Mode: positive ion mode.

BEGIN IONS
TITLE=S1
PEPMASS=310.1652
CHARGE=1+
175.038 103
181.074 47
183.035 40
212.015 47
225.071 48
239.000 58
241.074 41
242.077 41
251.091 999 C13H15O5+ loss of C3H9N
252.091 73
253.093 67
258.879 47
275.100 61
277.091 87
287.028 54
293.119 61
308.197 70
310.166 315 C16H24NO5+ (precursor)
END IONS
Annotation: Ion formula C16H24NO5+; adduct and structure open. Class: Cinnamic acids and derivatives. Observed at 2.4 min.

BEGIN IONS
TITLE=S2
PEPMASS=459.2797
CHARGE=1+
89.056 453
124.065 48
133.084 999 C6H13O3+
134.087 147
149.008 52 C4H5O6+
177.110 301 C8H17O4+
188.080 63
221.136 343 C10H21O5+
269.095 48
271.123 48
283.182 52
299.676 58
353.249 52 C17H37O7+
371.239 113
409.809 61
415.241 48
441.267 71 C20H41O10+ loss of H2O
459.280 737 C20H43O11+ (precursor)
END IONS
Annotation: Ion formula C20H43O11+; adduct and structure open. Class: Organooxygen compounds. Possibly formed in the source. Observed at 2.5 min.

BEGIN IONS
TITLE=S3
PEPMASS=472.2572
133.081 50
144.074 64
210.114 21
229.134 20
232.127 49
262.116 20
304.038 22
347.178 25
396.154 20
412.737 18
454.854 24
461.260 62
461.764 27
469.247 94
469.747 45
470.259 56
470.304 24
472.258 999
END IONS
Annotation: Not annotated. Observed at 2.9 min.

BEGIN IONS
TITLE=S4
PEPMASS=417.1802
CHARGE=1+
107.045 213 C2H7N2O3+
130.060 104
188.068 397 C11H10NO2+
189.073 70
205.087 35
224.106 39
233.088 41
234.096 85
292.121 34
294.112 999 C18H16NO3+
295.116 226
311.087 43
311.140 669
312.142 156
350.157 35
400.155 951 C25H22NO4+ loss of NH3
401.154 187
417.181 557 C25H25N2O4+ (precursor)
END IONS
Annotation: Ion C25H25N2O4+, likely [M+H]+ of C25H24N2O4; structure open. Observed at 2.9 min.

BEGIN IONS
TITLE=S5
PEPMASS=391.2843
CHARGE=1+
133.099 49
173.132 107 C13H17+
179.146 93
207.138 161 C13H19O2+
215.181 51
217.159 55
231.177 64
247.171 89
261.111 49
287.198 49
337.250 222 C24H33O+ loss of 3 H2O
338.250 63
339.249 71
355.264 999 C24H35O2+ loss of 2 H2O
356.265 139
371.262 49
373.273 652 C24H37O3+ loss of H2O
374.279 168
END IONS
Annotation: Level 3: C24H38O4 | [M+H]+ | 3a,7k-chenodeoxy-cholic-acid or isomer | CC(CCC(=O)O)C1CCC2C3C(=O)CC4CC(O)CCC4(C)C3CCC12C. Observed at 3.4 min.

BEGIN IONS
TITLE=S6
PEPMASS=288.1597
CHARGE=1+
112.073 12
137.058 128 C8H9O2+
138.059 12
143.058 10
151.099 14
171.039 12
175.073 20 C11H11O2+
185.094 8
188.041 14
190.123 8
196.071 7
203.023 7
203.069 425 C12H11O3+ loss of C5H11N
203.163 7
204.071 38
205.086 16
217.124 8
288.159 999 C17H22NO3+ (precursor)
END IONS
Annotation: Ion formula C17H22NO3+; adduct and structure open. Observed at 3.5 min.

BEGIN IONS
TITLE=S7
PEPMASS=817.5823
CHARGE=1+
245.151 16
319.241 10
337.251 36
355.263 859 C24H35O2+
356.267 250
357.270 31
373.274 999 C24H37O3+
374.277 288
375.281 32
391.284 66 C24H39O4+
392.290 19
781.560 23
782.568 12
799.569 66 C48H79O9+ loss of H2O
800.575 50
801.581 12
817.582 202 C48H81O10+ (precursor)
END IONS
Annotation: Ion formula C48H81O10+; adduct and structure open. Observed at 3.7 min.

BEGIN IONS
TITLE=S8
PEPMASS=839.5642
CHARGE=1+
355.263 79 C24H35O2+
356.267 47
373.274 60 C24H37O3+
374.278 25
426.321 24
427.327 16
431.277 999
432.280 267
433.283 48
449.284 30
465.249 14
632.412 57
632.912 42
633.415 21
633.918 10
818.581 18
839.563 243 C48H80NaO10+ (precursor)
END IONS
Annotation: Ion formula C48H80NaO10+; adduct and structure open. Class: Steroids and steroid derivatives. Observed at 3.7 min.

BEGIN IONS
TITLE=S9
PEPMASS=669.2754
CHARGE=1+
124.080 41
130.018 50
247.068 47
277.146 49
322.103 43
333.210 50
336.227 47
337.105 980
338.105 226
353.099 999
354.068 50
354.228 59
530.224 44
549.236 95
609.254 160 C34H36F3N2O5+ loss of C2H4O2
610.251 43
667.379 78
669.272 573 C36H40F3N2O7+ (precursor)
END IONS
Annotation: Formula only (level 4): C36H39F3N2O7, [M+H]+. Observed at 3.7 min.

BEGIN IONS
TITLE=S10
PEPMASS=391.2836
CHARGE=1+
113.064 141
125.097 141 C8H13O+
133.099 98 C10H13+
134.078 130
215.188 107
309.261 222
310.258 95
319.242 127 C24H31+ loss of H8O4
327.270 233 C23H35O+ loss of CH2O2 + H2O
328.273 121
337.245 233
347.909 101
355.264 878 C24H35O2+ loss of 2 H2O
356.261 167
356.300 222
371.276 112
373.271 999 C24H37O3+ loss of H2O
374.276 300
END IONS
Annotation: Ion formula C24H39O4+; adduct and structure open. Observed at 3.8 min.

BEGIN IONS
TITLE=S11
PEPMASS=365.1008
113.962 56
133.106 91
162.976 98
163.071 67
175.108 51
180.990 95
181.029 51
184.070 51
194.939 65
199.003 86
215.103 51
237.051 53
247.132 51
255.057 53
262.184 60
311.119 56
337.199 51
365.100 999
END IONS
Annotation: Unassigned. Observed at 4.0 min.

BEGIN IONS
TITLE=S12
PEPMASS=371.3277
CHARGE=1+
145.100 23
163.079 25
189.177 21
227.148 24
254.202 27
268.264 999 C17H34NO+
268.872 21
269.267 138
270.272 30
310.880 30
314.164 22
337.254 34
355.266 93
362.971 22
365.155 24
369.170 31
369.330 26
371.324 124 C21H43N2O3+ (precursor)
END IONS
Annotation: Ion formula C21H43N2O3+; adduct and structure open. Observed at 4.0 min.

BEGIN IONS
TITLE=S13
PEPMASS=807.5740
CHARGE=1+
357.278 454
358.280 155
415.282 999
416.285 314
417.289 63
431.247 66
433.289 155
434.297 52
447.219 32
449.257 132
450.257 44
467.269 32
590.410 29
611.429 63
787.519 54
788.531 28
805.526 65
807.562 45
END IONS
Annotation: Ion formula C48H80NaO8+; adduct and structure open. Class: Steroids and steroid derivatives. Observed at 4.1 min.

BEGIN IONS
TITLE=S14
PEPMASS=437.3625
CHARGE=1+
137.088 49
161.137 49
177.130 66
180.979 64
185.130 49 C14H17+
254.211 53
255.211 76
295.215 59
315.259 53
352.320 61
365.311 61
382.279 57
383.332 999 C27H43O+ loss of 3 H2O
384.331 202
401.346 450
402.348 93
403.345 74
435.271 112
END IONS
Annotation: Ion formula C27H49O4+; adduct and structure open. Observed at 4.3 min.

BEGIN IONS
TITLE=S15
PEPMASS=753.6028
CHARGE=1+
135.113 21
149.132 34
163.147 27
169.122 20
195.134 32
209.152 32
223.171 30
245.224 23
249.184 29
263.201 54 C17H27O2+
323.274 30
341.284 109 C24H37O+
342.288 29
359.295 999 C24H39O2+
360.298 259
361.300 35
749.953 52
750.445 32
END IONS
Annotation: Ion formula C48H81O6+; adduct and structure open. Observed at 4.7 min.

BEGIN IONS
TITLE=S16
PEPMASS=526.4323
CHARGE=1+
85.097 73
89.055 272
99.113 56
117.086 52
127.144 57
133.084 547
177.111 340
183.209 132 C13H27+
221.137 79
271.260 68 C17H35O2+
283.174 70 C12H27O7+
315.293 120
327.202 413 C14H31O8+
328.207 72
465.380 103 C25H53O7+ loss of C2H7NO
509.406 999 C27H57O8+ loss of NH3
510.411 235
526.430 946 C27H60NO8+ (precursor)
END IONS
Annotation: Ion C27H60NO8+, likely [M+NH4]+ of C27H56O8; structure open. Observed at 5.0 min.
Ranked candidates for C27H56O8 [M+NH4]+: CCCCCCCCCCCCCOCCOCCOCCOCCOCCOCCOCCO 0.23; CC(C)CCCCCCCCCCOCCOCCOCCOCCOCCOCCOCCO 0.16; something else 0.61

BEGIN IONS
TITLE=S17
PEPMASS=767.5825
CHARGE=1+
137.106 31
149.131 36
183.148 31
233.179 34
321.256 46 C24H33+
339.285 47
357.280 999 C24H37O2+
358.278 125
359.290 33
375.320 34
680.430 30
686.458 33
713.553 87 C48H73O4+ loss of 3 H2O
715.553 46
731.562 82 C48H75O5+ loss of 2 H2O
732.569 53
749.565 93 C48H77O6+ loss of H2O
767.572 115 C48H79O7+ (precursor)
END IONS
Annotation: Level 3: C48H78O7 | [M+H]+ | CC(CCC(=O)OC(=O)CCC(C)C1CCC2C3C(O)CC4CC(O)CCC4(C)C3CCC12C)C1CCC2C3C(O)CC4CC(O)CCC4(C)C3CCC12C or isomer Alternative with the same formula: CC(CCC(=O)O)C1CCC2C3C(O)CC4CC(OC(=O)CCC(C)C5CCC6C7CCC8CC(O)CCC8(C)C7CC(O)C56C)CCC4(C)C3CCC12C. Observed at 5.8 min.

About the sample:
Source: Homo sapiens
Acquired on: maXis
Study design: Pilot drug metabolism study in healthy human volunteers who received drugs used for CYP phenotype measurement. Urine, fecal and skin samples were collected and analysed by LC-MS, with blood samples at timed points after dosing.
Clinical group: healthy
Material: feces
Title: DrugMetabolism
Tags: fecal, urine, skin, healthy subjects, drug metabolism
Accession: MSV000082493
